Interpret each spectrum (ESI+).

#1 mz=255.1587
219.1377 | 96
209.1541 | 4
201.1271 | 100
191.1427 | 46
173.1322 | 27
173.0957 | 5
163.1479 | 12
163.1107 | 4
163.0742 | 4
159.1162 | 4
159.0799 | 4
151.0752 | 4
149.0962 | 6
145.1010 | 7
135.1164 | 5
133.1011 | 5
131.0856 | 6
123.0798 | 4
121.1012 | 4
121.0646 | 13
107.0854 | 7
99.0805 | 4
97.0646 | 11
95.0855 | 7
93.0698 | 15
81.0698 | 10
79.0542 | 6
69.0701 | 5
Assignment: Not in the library, but it fragments like 5,8-Dihydroxy-3,5,8-trimethyl-4a,5,6,7,7a,8,9,9a-octahydroazuleno[6,5-b]furan-2(4H)-one (CC1=C2CC3C(CCC3(C)O)C(C)(O)CC2OC1=O) offset by -12.0000 = -C. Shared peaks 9, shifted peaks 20. Ion C14H23O4+, neutral C14H22O4. Treat the relationship as a lead only. Retention time: 321 s.
Peak assignments: m/z 69.0701 C5H9+; m/z 81.0698 C6H9+; m/z 93.0698 C7H9+; m/z 95.0855 C7H11+; m/z 97.0646 C6H9O+; m/z 99.0805 C6H11O+; m/z 107.0854 C8H11+; m/z 121.1012 C9H13+; m/z 123.0798 C8H11O+; m/z 131.0856 C10H11+; m/z 133.1011 C10H13+; m/z 135.1164 C10H15+; m/z 145.1010 C11H13+; m/z 149.0962 C10H13O+; m/z 151.0752 C9H11O2+; m/z 159.0799 C11H11O+ (C3H12O3 lost); m/z 159.1162 C12H15+ (C2H8O4 lost); m/z 163.1107 C11H15O+ (C3H8O3 lost); m/z 163.1479 C12H19+ (C2H4O4 lost); m/z 173.0957 C12H13O+ (C2H10O3 lost); m/z 173.1322 C13H17+ (CH6O4 lost); m/z 191.1427 C13H19O+ (CH2O2 + H2O lost); m/z 201.1271 C14H17O+ (3 H2O lost); m/z 219.1377 C14H19O2+ (2 H2O lost)

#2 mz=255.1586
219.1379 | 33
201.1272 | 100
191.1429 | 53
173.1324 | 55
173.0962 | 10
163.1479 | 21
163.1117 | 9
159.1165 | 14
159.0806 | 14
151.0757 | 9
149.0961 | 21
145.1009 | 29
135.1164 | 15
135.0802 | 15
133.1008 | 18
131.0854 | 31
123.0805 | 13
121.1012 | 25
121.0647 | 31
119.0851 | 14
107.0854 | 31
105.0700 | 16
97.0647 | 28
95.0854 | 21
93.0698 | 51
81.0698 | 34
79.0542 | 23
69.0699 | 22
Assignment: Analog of Isolactarorufin (CC1(C)CC2C(C1)C(C)(O)C13CC1(COC3=O)C2O); mass difference -12.0000, -C. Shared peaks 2, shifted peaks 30. So [M+H]+ of C14H22O4. Treat the relationship as a lead only. Retention time: 321 s.
Peak assignments: m/z 69.0699 C5H9+; m/z 79.0542 C6H7+; m/z 81.0698 C6H9+; m/z 93.0698 C7H9+; m/z 95.0854 C7H11+; m/z 105.0700 C8H9+; m/z 107.0854 C8H11+; m/z 119.0851 C9H11+; m/z 121.0647 C8H9O+; m/z 121.1012 C9H13+; m/z 123.0805 C8H11O+; m/z 131.0854 C10H11+; m/z 133.1008 C10H13+; m/z 135.0802 C9H11O+; m/z 135.1164 C10H15+; m/z 145.1009 C11H13+; m/z 149.0961 C10H13O+; m/z 159.0806 C11H11O+ (C3H12O3 lost); m/z 159.1165 C12H15+ (C2H8O4 lost); m/z 163.1117 C11H15O+ (C3H8O3 lost); m/z 163.1479 C12H19+ (C2H4O4 lost); m/z 173.1324 C13H17+ (CH6O4 lost); m/z 191.1429 C13H19O+ (CH2O2 + H2O lost); m/z 201.1272 C14H17O+ (3 H2O lost); m/z 219.1379 C14H19O2+ (2 H2O lost)

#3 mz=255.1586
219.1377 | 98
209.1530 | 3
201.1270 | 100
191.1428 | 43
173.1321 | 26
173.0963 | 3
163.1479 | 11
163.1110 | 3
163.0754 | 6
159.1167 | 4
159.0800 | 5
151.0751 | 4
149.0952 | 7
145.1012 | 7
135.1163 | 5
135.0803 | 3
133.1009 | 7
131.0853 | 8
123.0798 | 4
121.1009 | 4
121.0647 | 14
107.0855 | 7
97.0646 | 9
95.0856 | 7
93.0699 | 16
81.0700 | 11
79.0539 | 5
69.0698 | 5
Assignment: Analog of 5,8-Dihydroxy-3,5,8-trimethyl-4a,5,6,7,7a,8,9,9a-octahydroazuleno[6,5-b]furan-2(4H)-one (CC1=C2CC3C(CCC3(C)O)C(C)(O)CC2OC1=O); mass difference -12.0000, -C. (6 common, 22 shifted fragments) Likely C14H22O4, observed as [M+H]+. The scaffold is a hypothesis. Retention time: 322 s.
Peak assignments: m/z 69.0698 C5H9+; m/z 81.0700 C6H9+; m/z 93.0699 C7H9+; m/z 95.0856 C7H11+; m/z 97.0646 C6H9O+; m/z 107.0855 C8H11+; m/z 121.1009 C9H13+; m/z 123.0798 C8H11O+; m/z 131.0853 C10H11+; m/z 133.1009 C10H13+; m/z 135.0803 C9H11O+; m/z 135.1163 C10H15+; m/z 145.1012 C11H13+; m/z 149.0952 C10H13O+; m/z 151.0751 C9H11O2+; m/z 159.0800 C11H11O+ (C3H12O3 lost); m/z 159.1167 C12H15+ (C2H8O4 lost); m/z 163.1110 C11H15O+ (C3H8O3 lost); m/z 163.1479 C12H19+ (C2H4O4 lost); m/z 173.0963 C12H13O+ (C2H10O3 lost); m/z 173.1321 C13H17+ (CH6O4 lost); m/z 191.1428 C13H19O+ (CH2O2 + H2O lost); m/z 201.1270 C14H17O+ (3 H2O lost); m/z 219.1377 C14H19O2+ (2 H2O lost)

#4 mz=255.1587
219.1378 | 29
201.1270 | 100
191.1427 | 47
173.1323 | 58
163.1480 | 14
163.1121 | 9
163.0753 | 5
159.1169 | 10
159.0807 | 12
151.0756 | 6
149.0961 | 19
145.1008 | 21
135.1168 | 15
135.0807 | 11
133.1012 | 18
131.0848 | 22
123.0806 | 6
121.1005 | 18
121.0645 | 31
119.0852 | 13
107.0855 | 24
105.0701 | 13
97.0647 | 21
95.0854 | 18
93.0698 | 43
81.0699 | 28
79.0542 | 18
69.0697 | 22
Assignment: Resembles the [M+H]+ spectrum of Isolactarorufin (CC1(C)CC2C(C1)C(C)(O)C13CC1(COC3=O)C2O, m/z 267.1591); the precursor differs by -C. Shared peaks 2, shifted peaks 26. That gives C14H22O4 ([M+H]+). The link is tentative. Retention time: 323 s.
Peak assignments: m/z 69.0697 C5H9+; m/z 79.0542 C6H7+; m/z 81.0699 C6H9+; m/z 93.0698 C7H9+; m/z 95.0854 C7H11+; m/z 105.0701 C8H9+; m/z 107.0855 C8H11+; m/z 119.0852 C9H11+; m/z 121.0645 C8H9O+; m/z 121.1005 C9H13+; m/z 123.0806 C8H11O+; m/z 131.0848 C10H11+; m/z 133.1012 C10H13+; m/z 135.0807 C9H11O+; m/z 135.1168 C10H15+; m/z 145.1008 C11H13+; m/z 149.0961 C10H13O+; m/z 159.0807 C11H11O+ (C3H12O3 lost); m/z 159.1169 C12H15+ (C2H8O4 lost); m/z 163.1121 C11H15O+ (C3H8O3 lost); m/z 163.1480 C12H19+ (C2H4O4 lost); m/z 173.1323 C13H17+ (CH6O4 lost); m/z 191.1427 C13H19O+ (CH2O2 + H2O lost); m/z 201.1270 C14H17O+ (3 H2O lost); m/z 219.1378 C14H19O2+ (2 H2O lost)

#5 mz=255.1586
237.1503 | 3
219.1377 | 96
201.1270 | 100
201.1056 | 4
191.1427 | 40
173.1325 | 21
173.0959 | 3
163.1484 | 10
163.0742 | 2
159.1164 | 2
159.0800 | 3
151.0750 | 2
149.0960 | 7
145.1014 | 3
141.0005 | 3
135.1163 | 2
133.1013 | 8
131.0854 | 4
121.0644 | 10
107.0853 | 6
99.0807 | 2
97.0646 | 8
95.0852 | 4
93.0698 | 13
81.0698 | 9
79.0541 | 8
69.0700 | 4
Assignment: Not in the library, but it fragments like 5,8-Dihydroxy-3,5,8-trimethyl-4a,5,6,7,7a,8,9,9a-octahydroazuleno[6,5-b]furan-2(4H)-one (CC1=C2CC3C(CCC3(C)O)C(C)(O)CC2OC1=O) offset by -12.0000 = -C. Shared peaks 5, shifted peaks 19. So [M+H]+ of C14H22O4. Treat the relationship as a lead only. Retention time: 323 s.
Peak assignments: m/z 69.0700 C5H9+; m/z 81.0698 C6H9+; m/z 93.0698 C7H9+; m/z 95.0852 C7H11+; m/z 97.0646 C6H9O+; m/z 99.0807 C6H11O+; m/z 107.0853 C8H11+; m/z 131.0854 C10H11+; m/z 133.1013 C10H13+; m/z 135.1163 C10H15+; m/z 145.1014 C11H13+; m/z 149.0960 C10H13O+; m/z 151.0750 C9H11O2+; m/z 159.0800 C11H11O+ (C3H12O3 lost); m/z 159.1164 C12H15+ (C2H8O4 lost); m/z 163.1484 C12H19+ (C2H4O4 lost); m/z 173.0959 C12H13O+ (C2H10O3 lost); m/z 173.1325 C13H17+ (CH6O4 lost); m/z 191.1427 C13H19O+ (CH2O2 + H2O lost); m/z 201.1270 C14H17O+ (3 H2O lost); m/z 219.1377 C14H19O2+ (2 H2O lost)

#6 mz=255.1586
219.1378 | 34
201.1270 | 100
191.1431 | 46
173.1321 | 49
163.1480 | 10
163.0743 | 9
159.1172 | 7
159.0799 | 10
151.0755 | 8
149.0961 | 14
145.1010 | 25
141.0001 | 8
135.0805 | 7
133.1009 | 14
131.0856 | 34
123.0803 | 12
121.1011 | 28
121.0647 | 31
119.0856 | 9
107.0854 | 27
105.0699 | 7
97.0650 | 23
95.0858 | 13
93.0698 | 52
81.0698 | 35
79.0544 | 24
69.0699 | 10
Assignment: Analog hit: Isolactarorufin | CC1(C)CC2C(C1)C(C)(O)C13CC1(COC3=O)C2O | [M+H]+ | delta -12.0000 | -C. 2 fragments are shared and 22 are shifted. Likely C14H22O4, observed as [M+H]+. The scaffold is a hypothesis. Retention time: 324 s.
Peak assignments: m/z 69.0699 C5H9+; m/z 79.0544 C6H7+; m/z 81.0698 C6H9+; m/z 93.0698 C7H9+; m/z 95.0858 C7H11+; m/z 105.0699 C8H9+; m/z 107.0854 C8H11+; m/z 119.0856 C9H11+; m/z 121.0647 C8H9O+; m/z 121.1011 C9H13+; m/z 123.0803 C8H11O+; m/z 131.0856 C10H11+; m/z 133.1009 C10H13+; m/z 135.0805 C9H11O+; m/z 145.1010 C11H13+; m/z 149.0961 C10H13O+; m/z 159.0799 C11H11O+ (C3H12O3 lost); m/z 159.1172 C12H15+ (C2H8O4 lost); m/z 163.1480 C12H19+ (C2H4O4 lost); m/z 173.1321 C13H17+ (CH6O4 lost); m/z 191.1431 C13H19O+ (CH2O2 + H2O lost); m/z 201.1270 C14H17O+ (3 H2O lost); m/z 219.1378 C14H19O2+ (2 H2O lost)

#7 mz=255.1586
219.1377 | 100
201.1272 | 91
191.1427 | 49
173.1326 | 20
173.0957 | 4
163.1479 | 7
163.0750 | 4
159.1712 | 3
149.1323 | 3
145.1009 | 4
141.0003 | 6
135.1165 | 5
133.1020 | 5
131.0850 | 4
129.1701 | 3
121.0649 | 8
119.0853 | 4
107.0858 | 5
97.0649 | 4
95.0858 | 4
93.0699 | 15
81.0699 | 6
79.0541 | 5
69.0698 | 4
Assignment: Level 3: related to the [M+H]+ ion of 5,8-Dihydroxy-3,5,8-trimethyl-4a,5,6,7,7a,8,9,9a-octahydroazuleno[6,5-b]furan-2(4H)-one, CC1=C2CC3C(CCC3(C)O)C(C)(O)CC2OC1=O, with -C (-12.0000 Da). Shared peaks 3, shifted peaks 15. Likely C14H22O4, observed as [M+H]+. Treat the relationship as a lead only. Retention time: 324 s.
Peak assignments: m/z 69.0698 C5H9+; m/z 81.0699 C6H9+; m/z 93.0699 C7H9+; m/z 95.0858 C7H11+; m/z 97.0649 C6H9O+; m/z 107.0858 C8H11+; m/z 119.0853 C9H11+; m/z 131.0850 C10H11+; m/z 133.1020 C10H13+; m/z 135.1165 C10H15+; m/z 145.1009 C11H13+; m/z 149.1323 C11H17+; m/z 163.1479 C12H19+ (C2H4O4 lost); m/z 173.0957 C12H13O+ (C2H10O3 lost); m/z 173.1326 C13H17+ (CH6O4 lost); m/z 191.1427 C13H19O+ (CH2O2 + H2O lost); m/z 201.1272 C14H17O+ (3 H2O lost); m/z 219.1377 C14H19O2+ (2 H2O lost)

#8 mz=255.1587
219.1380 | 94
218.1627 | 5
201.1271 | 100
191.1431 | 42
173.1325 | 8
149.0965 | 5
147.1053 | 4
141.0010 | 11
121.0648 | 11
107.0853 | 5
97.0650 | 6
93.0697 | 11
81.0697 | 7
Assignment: Ion C14H23O4+, likely [M+H]+ of C14H22O4; structure open. Estimated probability 0.93. Retention time: 325 s.
Peak assignments: m/z 81.0697 C6H9+; m/z 93.0697 C7H9+; m/z 97.0650 C6H9O+; m/z 107.0853 C8H11+; m/z 121.0648 C8H9O+; m/z 149.0965 C10H13O+; m/z 173.1325 C13H17+ (CH6O4 lost); m/z 191.1431 C13H19O+ (CH2O2 + H2O lost); m/z 201.1271 C14H17O+ (3 H2O lost); m/z 219.1380 C14H19O2+ (2 H2O lost)

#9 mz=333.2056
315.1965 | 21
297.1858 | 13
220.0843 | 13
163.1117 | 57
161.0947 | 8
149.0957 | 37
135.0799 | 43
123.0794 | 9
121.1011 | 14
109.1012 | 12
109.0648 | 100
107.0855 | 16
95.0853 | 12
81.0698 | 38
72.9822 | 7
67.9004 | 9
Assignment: Ion formula C20H29O4+; adduct and structure open. Estimated probability 1.00. Retention time: 327 s.
Peak assignments: m/z 81.0698 C6H9+; m/z 95.0853 C7H11+; m/z 107.0855 C8H11+; m/z 109.0648 C7H9O+; m/z 109.1012 C8H13+; m/z 121.1011 C9H13+; m/z 123.0794 C8H11O+; m/z 135.0799 C9H11O+; m/z 149.0957 C10H13O+; m/z 163.1117 C11H15O+

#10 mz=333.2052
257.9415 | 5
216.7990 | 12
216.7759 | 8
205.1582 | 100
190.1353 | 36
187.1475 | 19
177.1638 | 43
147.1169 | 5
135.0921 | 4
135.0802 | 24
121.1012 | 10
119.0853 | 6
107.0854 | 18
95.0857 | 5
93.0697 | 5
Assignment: Ion formula C20H29O4+; adduct and structure open. Estimated probability 1.00. Retention time: 331 s.
Peak assignments: m/z 93.0697 C7H9+; m/z 95.0857 C7H11+; m/z 107.0854 C8H11+; m/z 119.0853 C9H11+; m/z 121.1012 C9H13+; m/z 135.0802 C9H11O+; m/z 147.1169 C11H15+; m/z 177.1638 C13H21+; m/z 187.1475 C14H19+; m/z 190.1353 C13H18O+•; m/z 205.1582 C14H21O+

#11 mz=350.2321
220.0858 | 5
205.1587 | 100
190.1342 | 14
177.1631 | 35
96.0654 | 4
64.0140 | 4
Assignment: Ion formula C20H32NO4+; adduct and structure open. Estimated probability 0.99. Retention time: 331 s.
Peak assignments: m/z 177.1631 C13H21+; m/z 190.1342 C13H18O+•; m/z 205.1587 C14H21O+

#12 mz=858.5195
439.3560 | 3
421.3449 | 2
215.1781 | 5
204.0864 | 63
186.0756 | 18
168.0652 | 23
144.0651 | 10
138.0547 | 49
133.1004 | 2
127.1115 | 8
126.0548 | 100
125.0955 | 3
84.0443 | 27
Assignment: Ion formula C44H76NO15+; adduct and structure open. Estimated probability 0.97. Retention time: 335 s.
Peak assignments: m/z 84.0443 C4H6NO+; m/z 126.0548 C6H8NO2+; m/z 127.1115 C8H15O+; m/z 138.0547 C7H8NO2+; m/z 144.0651 C6H10NO3+; m/z 168.0652 C8H10NO3+; m/z 186.0756 C8H12NO4+; m/z 204.0864 C8H14NO5+

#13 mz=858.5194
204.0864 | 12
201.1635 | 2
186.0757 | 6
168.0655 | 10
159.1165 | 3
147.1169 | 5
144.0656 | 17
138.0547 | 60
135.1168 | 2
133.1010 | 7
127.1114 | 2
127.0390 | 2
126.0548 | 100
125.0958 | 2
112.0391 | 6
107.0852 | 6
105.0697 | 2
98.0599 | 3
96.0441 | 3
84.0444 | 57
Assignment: Ion formula C44H76NO15+; adduct and structure open. Estimated probability 0.97. Retention time: 335 s.
Peak assignments: m/z 84.0444 C4H6NO+; m/z 107.0852 C8H11+; m/z 112.0391 C5H6NO2+; m/z 126.0548 C6H8NO2+; m/z 133.1010 C10H13+; m/z 138.0547 C7H8NO2+; m/z 144.0656 C6H10NO3+; m/z 147.1169 C11H15+; m/z 168.0655 C8H10NO3+; m/z 186.0757 C8H12NO4+; m/z 204.0864 C8H14NO5+

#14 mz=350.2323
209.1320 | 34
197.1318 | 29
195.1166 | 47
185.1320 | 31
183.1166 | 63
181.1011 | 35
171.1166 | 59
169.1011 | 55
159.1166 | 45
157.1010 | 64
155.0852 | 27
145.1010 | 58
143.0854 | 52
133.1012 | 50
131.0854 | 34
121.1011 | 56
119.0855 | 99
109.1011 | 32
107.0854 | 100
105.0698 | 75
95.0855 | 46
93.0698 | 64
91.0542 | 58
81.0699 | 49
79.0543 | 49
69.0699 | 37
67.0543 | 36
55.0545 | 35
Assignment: Ion C20H32NO4+, likely [M+NH4]+ of C20H28O4; structure open. Estimated probability 0.99. Retention time: 339 s.
Peak assignments: m/z 55.0545 C4H7+; m/z 67.0543 C5H7+; m/z 69.0699 C5H9+; m/z 79.0543 C6H7+; m/z 81.0699 C6H9+; m/z 91.0542 C7H7+; m/z 93.0698 C7H9+; m/z 95.0855 C7H11+; m/z 105.0698 C8H9+; m/z 107.0854 C8H11+; m/z 109.1011 C8H13+; m/z 119.0855 C9H11+; m/z 121.1011 C9H13+; m/z 131.0854 C10H11+; m/z 133.1012 C10H13+; m/z 143.0854 C11H11+; m/z 145.1010 C11H13+; m/z 155.0852 C12H11+; m/z 157.1010 C12H13+; m/z 159.1166 C12H15+; m/z 169.1011 C13H13+; m/z 171.1166 C13H15+; m/z 181.1011 C14H13+; m/z 183.1166 C14H15+; m/z 185.1320 C14H17+

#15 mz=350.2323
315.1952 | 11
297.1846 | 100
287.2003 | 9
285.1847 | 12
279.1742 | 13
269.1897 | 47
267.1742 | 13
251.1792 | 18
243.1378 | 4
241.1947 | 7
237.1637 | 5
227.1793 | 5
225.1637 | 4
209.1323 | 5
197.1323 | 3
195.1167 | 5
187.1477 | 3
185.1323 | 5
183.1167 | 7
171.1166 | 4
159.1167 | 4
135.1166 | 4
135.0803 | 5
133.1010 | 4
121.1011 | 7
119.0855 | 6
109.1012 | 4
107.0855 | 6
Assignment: Ion C20H32NO4+, likely [M+NH4]+ of C20H28O4; structure open. Class: Prenol lipids. Estimated probability 0.99. Retention time: 339 s.
Peak assignments: m/z 107.0855 C8H11+; m/z 119.0855 C9H11+; m/z 121.1011 C9H13+; m/z 135.0803 C9H11O+; m/z 183.1167 C14H15+; m/z 185.1323 C14H17+; m/z 225.1637 C17H21+; m/z 227.1793 C17H23+; m/z 237.1637 C18H21+; m/z 241.1947 C18H25+; m/z 251.1792 C19H23+ (CH9NO4 lost); m/z 267.1742 C19H23O+ (CH9NO3 lost); m/z 269.1897 C19H25O+ (CH7NO3 lost); m/z 279.1742 C20H23O+ (H9NO3 lost); m/z 285.1847 C19H25O2+ (CH7NO2 lost); m/z 287.2003 C19H27O2+ (CH5NO2 lost); m/z 297.1846 C20H25O2+ (2 H2O + NH3 lost); m/z 315.1952 C20H27O3+ (H2O + NH3 lost)

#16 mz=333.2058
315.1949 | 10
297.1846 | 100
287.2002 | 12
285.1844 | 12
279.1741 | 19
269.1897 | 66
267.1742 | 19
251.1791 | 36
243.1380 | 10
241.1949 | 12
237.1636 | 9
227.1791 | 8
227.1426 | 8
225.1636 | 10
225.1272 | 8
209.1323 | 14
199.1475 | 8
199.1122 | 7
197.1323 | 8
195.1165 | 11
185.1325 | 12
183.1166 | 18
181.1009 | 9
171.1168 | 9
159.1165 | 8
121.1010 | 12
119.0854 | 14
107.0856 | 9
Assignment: Ion C20H29O4+, likely [M+H]+ of C20H28O4; structure open. Estimated probability 0.82. Retention time: 339 s.
Peak assignments: m/z 107.0856 C8H11+; m/z 119.0854 C9H11+; m/z 121.1010 C9H13+; m/z 159.1165 C12H15+; m/z 171.1168 C13H15+; m/z 181.1009 C14H13+; m/z 183.1166 C14H15+; m/z 185.1325 C14H17+; m/z 197.1323 C15H17+; m/z 199.1122 C14H15O+; m/z 199.1475 C15H19+; m/z 225.1636 C17H21+; m/z 227.1426 C16H19O+; m/z 227.1791 C17H23+; m/z 237.1636 C18H21+ (C2H8O4 lost); m/z 241.1949 C18H25+ (C2H4O4 lost); m/z 243.1380 C16H19O2+ (C4H10O2 lost); m/z 251.1791 C19H23+ (CH6O4 lost); m/z 267.1742 C19H23O+ (CH6O3 lost); m/z 269.1897 C19H25O+ (CH2O2 + H2O lost); m/z 279.1741 C20H23O+ (3 H2O lost); m/z 285.1844 C19H25O2+ (CH4O2 lost); m/z 287.2002 C19H27O2+ (CH2O2 lost); m/z 297.1846 C20H25O2+ (2 H2O lost); m/z 315.1949 C20H27O3+ (H2O lost)

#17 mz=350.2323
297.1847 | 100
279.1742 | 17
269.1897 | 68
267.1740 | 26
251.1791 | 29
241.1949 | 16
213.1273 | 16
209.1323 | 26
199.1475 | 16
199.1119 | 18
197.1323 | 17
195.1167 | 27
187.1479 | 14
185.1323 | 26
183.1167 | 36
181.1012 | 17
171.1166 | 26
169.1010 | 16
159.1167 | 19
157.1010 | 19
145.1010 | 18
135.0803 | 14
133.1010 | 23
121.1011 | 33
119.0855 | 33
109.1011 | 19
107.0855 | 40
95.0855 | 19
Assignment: Ion C20H32NO4+, likely [M+NH4]+ of C20H28O4; structure open. Class: Prenol lipids. Estimated probability 0.96. Retention time: 339 s.
Peak assignments: m/z 95.0855 C7H11+; m/z 107.0855 C8H11+; m/z 109.1011 C8H13+; m/z 119.0855 C9H11+; m/z 121.1011 C9H13+; m/z 133.1010 C10H13+; m/z 135.0803 C9H11O+; m/z 145.1010 C11H13+; m/z 157.1010 C12H13+; m/z 159.1167 C12H15+; m/z 169.1010 C13H13+; m/z 171.1166 C13H15+; m/z 181.1012 C14H13+; m/z 183.1167 C14H15+; m/z 185.1323 C14H17+; m/z 187.1479 C14H19+; m/z 199.1475 C15H19+; m/z 241.1949 C18H25+; m/z 251.1791 C19H23+ (CH9NO4 lost); m/z 267.1740 C19H23O+ (CH9NO3 lost); m/z 269.1897 C19H25O+ (CH7NO3 lost); m/z 279.1742 C20H23O+ (H9NO3 lost); m/z 297.1847 C20H25O2+ (2 H2O + NH3 lost)

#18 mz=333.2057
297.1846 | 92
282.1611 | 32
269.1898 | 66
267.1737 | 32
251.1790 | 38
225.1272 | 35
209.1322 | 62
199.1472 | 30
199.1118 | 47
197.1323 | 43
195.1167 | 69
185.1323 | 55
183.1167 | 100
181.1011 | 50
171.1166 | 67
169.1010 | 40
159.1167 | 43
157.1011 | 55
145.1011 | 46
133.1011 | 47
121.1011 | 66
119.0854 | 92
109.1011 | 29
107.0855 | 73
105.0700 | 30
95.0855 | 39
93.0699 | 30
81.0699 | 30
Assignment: Ion C20H29O4+, likely [M+H]+ of C20H28O4; structure open. Estimated probability 0.91. Retention time: 340 s.
Peak assignments: m/z 81.0699 C6H9+; m/z 93.0699 C7H9+; m/z 95.0855 C7H11+; m/z 105.0700 C8H9+; m/z 107.0855 C8H11+; m/z 109.1011 C8H13+; m/z 119.0854 C9H11+; m/z 121.1011 C9H13+; m/z 133.1011 C10H13+; m/z 145.1011 C11H13+; m/z 157.1011 C12H13+; m/z 159.1167 C12H15+; m/z 169.1010 C13H13+; m/z 171.1166 C13H15+; m/z 181.1011 C14H13+; m/z 183.1167 C14H15+; m/z 185.1323 C14H17+; m/z 197.1323 C15H17+; m/z 199.1118 C14H15O+; m/z 199.1472 C15H19+; m/z 251.1790 C19H23+ (CH6O4 lost); m/z 267.1737 C19H23O+ (CH6O3 lost); m/z 269.1898 C19H25O+ (CH2O2 + H2O lost); m/z 282.1611 C19H22O2+•; m/z 297.1846 C20H25O2+ (2 H2O lost)
Candidates for C20H28O4 [M+H]+, with the chance of each: CC(C)(O)c1ccc2c(c1)C(O)CC1C(C)(C(=O)O)CCCC21C, p=0.08; Allocyafrin B4, CC(C)C1=CC(=O)C2(C)CCC3(C)C(=O)C=C(CO)C(O)CC3C12, p=0.04; none of these, p=0.88

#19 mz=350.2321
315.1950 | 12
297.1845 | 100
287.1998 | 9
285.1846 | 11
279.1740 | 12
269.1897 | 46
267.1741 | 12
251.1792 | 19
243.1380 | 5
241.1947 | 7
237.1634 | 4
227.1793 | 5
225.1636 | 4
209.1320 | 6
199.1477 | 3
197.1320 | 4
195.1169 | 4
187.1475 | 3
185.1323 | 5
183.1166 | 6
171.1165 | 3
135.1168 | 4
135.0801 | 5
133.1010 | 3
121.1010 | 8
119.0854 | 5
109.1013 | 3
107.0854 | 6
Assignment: Ion formula C20H32NO4+; adduct and structure open. Class: Prenol lipids. Estimated probability 1.00. Retention time: 340 s.
Peak assignments: m/z 107.0854 C8H11+; m/z 119.0854 C9H11+; m/z 121.1010 C9H13+; m/z 135.0801 C9H11O+; m/z 183.1166 C14H15+; m/z 185.1323 C14H17+; m/z 227.1793 C17H23+; m/z 237.1634 C18H21+; m/z 241.1947 C18H25+; m/z 251.1792 C19H23+ (CH9NO4 lost); m/z 267.1741 C19H23O+ (CH9NO3 lost); m/z 269.1897 C19H25O+ (CH7NO3 lost); m/z 279.1740 C20H23O+ (H9NO3 lost); m/z 285.1846 C19H25O2+ (CH7NO2 lost); m/z 287.1998 C19H27O2+ (CH5NO2 lost); m/z 297.1845 C20H25O2+ (2 H2O + NH3 lost); m/z 315.1950 C20H27O3+ (H2O + NH3 lost)

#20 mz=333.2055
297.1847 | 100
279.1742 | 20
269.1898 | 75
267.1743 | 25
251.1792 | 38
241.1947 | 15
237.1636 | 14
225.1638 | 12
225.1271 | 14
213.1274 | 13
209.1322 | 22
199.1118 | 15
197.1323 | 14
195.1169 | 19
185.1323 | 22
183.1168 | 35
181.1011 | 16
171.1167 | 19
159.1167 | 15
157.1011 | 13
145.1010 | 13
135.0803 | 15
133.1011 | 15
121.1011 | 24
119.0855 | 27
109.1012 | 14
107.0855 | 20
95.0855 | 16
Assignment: Ion formula C20H29O4+; adduct and structure open. Estimated probability 1.00. Retention time: 341 s.
Peak assignments: m/z 95.0855 C7H11+; m/z 107.0855 C8H11+; m/z 109.1012 C8H13+; m/z 119.0855 C9H11+; m/z 121.1011 C9H13+; m/z 133.1011 C10H13+; m/z 135.0803 C9H11O+; m/z 145.1010 C11H13+; m/z 157.1011 C12H13+; m/z 159.1167 C12H15+; m/z 171.1167 C13H15+; m/z 181.1011 C14H13+; m/z 183.1168 C14H15+; m/z 185.1323 C14H17+; m/z 197.1323 C15H17+; m/z 199.1118 C14H15O+; m/z 213.1274 C15H17O+; m/z 225.1638 C17H21+; m/z 237.1636 C18H21+ (C2H8O4 lost); m/z 241.1947 C18H25+ (C2H4O4 lost); m/z 251.1792 C19H23+ (CH6O4 lost); m/z 267.1743 C19H23O+ (CH6O3 lost); m/z 269.1898 C19H25O+ (CH2O2 + H2O lost); m/z 279.1742 C20H23O+ (3 H2O lost); m/z 297.1847 C20H25O2+ (2 H2O lost)

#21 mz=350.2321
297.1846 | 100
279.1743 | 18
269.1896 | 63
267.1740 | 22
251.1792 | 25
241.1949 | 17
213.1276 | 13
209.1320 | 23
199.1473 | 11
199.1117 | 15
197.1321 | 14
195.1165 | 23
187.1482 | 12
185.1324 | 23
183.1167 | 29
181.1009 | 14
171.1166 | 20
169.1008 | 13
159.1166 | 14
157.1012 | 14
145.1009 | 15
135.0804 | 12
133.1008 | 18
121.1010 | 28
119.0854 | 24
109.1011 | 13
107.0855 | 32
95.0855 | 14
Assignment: Ion C20H32NO4+, likely [M+NH4]+ of C20H28O4; structure open. Class: Prenol lipids. Estimated probability 0.96. Retention time: 341 s.
Peak assignments: m/z 95.0855 C7H11+; m/z 107.0855 C8H11+; m/z 109.1011 C8H13+; m/z 119.0854 C9H11+; m/z 121.1010 C9H13+; m/z 133.1008 C10H13+; m/z 135.0804 C9H11O+; m/z 145.1009 C11H13+; m/z 157.1012 C12H13+; m/z 159.1166 C12H15+; m/z 169.1008 C13H13+; m/z 171.1166 C13H15+; m/z 181.1009 C14H13+; m/z 183.1167 C14H15+; m/z 185.1324 C14H17+; m/z 187.1482 C14H19+; m/z 199.1473 C15H19+; m/z 241.1949 C18H25+; m/z 251.1792 C19H23+ (CH9NO4 lost); m/z 267.1740 C19H23O+ (CH9NO3 lost); m/z 269.1896 C19H25O+ (CH7NO3 lost); m/z 279.1743 C20H23O+ (H9NO3 lost); m/z 297.1846 C20H25O2+ (2 H2O + NH3 lost)

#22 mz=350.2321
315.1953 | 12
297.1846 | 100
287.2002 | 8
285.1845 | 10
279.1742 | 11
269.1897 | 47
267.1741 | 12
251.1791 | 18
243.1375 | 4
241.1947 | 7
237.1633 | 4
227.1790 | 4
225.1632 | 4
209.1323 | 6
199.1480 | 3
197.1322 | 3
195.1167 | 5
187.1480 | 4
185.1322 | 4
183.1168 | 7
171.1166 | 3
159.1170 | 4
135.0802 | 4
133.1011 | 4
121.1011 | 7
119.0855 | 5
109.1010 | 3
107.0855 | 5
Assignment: Ion formula C20H32NO4+; adduct and structure open. Class: Prenol lipids. Estimated probability 1.00. Retention time: 341 s.
Peak assignments: m/z 107.0855 C8H11+; m/z 119.0855 C9H11+; m/z 121.1011 C9H13+; m/z 133.1011 C10H13+; m/z 135.0802 C9H11O+; m/z 183.1168 C14H15+; m/z 185.1322 C14H17+; m/z 225.1632 C17H21+; m/z 227.1790 C17H23+; m/z 237.1633 C18H21+; m/z 241.1947 C18H25+; m/z 251.1791 C19H23+ (CH9NO4 lost); m/z 267.1741 C19H23O+ (CH9NO3 lost); m/z 269.1897 C19H25O+ (CH7NO3 lost); m/z 279.1742 C20H23O+ (H9NO3 lost); m/z 285.1845 C19H25O2+ (CH7NO2 lost); m/z 287.2002 C19H27O2+ (CH5NO2 lost); m/z 297.1846 C20H25O2+ (2 H2O + NH3 lost); m/z 315.1953 C20H27O3+ (H2O + NH3 lost)

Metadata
Preparation in this study: LC-accurate mass MS/MS in positive ESI mode with a PFP column; mixtures of compound standards.
Run type: standard
Material: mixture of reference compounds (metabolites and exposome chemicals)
Method: positive ESI, PFP column
Study: 2022 CASMI Contest - Raw Data
Tags: CASMI Metabolomics
Accession: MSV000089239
